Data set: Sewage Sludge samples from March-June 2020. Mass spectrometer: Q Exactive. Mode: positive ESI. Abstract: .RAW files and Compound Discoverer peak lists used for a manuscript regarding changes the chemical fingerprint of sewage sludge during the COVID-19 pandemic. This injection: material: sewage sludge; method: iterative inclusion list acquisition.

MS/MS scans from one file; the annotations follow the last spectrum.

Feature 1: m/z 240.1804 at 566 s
{59.0501, 82} C3H7O+
{103.0757, 100} C5H11O2+ (*CCOCCOC)
{120.0281, 2}
{147.1014, 18} C7H15O3+ (*CCOCCOCCOC)
{223.1537, 16}
Feature 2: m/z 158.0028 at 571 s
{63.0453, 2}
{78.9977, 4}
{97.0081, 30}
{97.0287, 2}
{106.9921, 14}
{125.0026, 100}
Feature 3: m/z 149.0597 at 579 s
{65.0395, 10} C5H5+
{93.0344, 9} C6H5O+
{107.0495, 46} C7H7O+
{121.0283, 43} C7H5O2+
{149.0596, 100} C9H9O2+ (precursor)
Feature 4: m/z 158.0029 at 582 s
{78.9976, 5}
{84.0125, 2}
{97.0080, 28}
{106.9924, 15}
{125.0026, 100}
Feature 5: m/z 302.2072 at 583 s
{66.0413, 3}
{69.0705, 4} C5H9+
{75.0560, 17} C2H7N2O+
{75.0738, 3}
{86.0971, 90} C5H12N+
{87.0157, 4}
{95.8868, 3}
{132.1019, 13} C6H14NO2+
{143.1179, 100} C7H15N2O+
{171.1128, 20} C8H15N2O2+

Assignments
1 (240.1804): C10H22O5, seen as [M+NH4]+; assigned to Tetraglyme, COCCOCCOCCOCCOC.
Structure candidates for C10H22O5 [M+NH4]+, most likely first: 99% Tetraglyme, COCCOCCOCCOCCOC; 1% something else
2 (158.0028): No confident match or formula.
3 (149.0597): Ion C9H9O2+, likely [M+H]+ of C9H8O2; structure open.
Structure candidates for C9H8O2 [M+H]+, most likely first: 22% 2-(4-hydroxyphenyl)cyclopropan-1-one, O=C1CC1c1ccc(O)cc1; 11% ethyl cyclohexa-1,3-dien-5-yne-1-carboxylate, CCOC(=O)c1c#cccc1; 4% 4-Chromanone, O=C1CCOc2ccccc21; 63% something else
4 (158.0029): No annotation.
5 (302.2072): Ion C14H28N3O4+, likely [M+H]+ of C14H27N3O4; structure open. (p = 0.99).
Structure candidates for C14H27N3O4 [M+H]+, most likely first: 17% Gly-Ile-Ile, CCC(C)C(NC(=O)C(NC(=O)CN)C(C)CC)C(=O)O; 5% Gly-Leu-Ile, CCC(C)C(NC(=O)C(CC(C)C)NC(=O)CN)C(=O)O; 4% Gly-Ile-Leu, CCC(C)C(NC(=O)CN)C(=O)NC(CC(C)C)C(=O)O; 74% something else
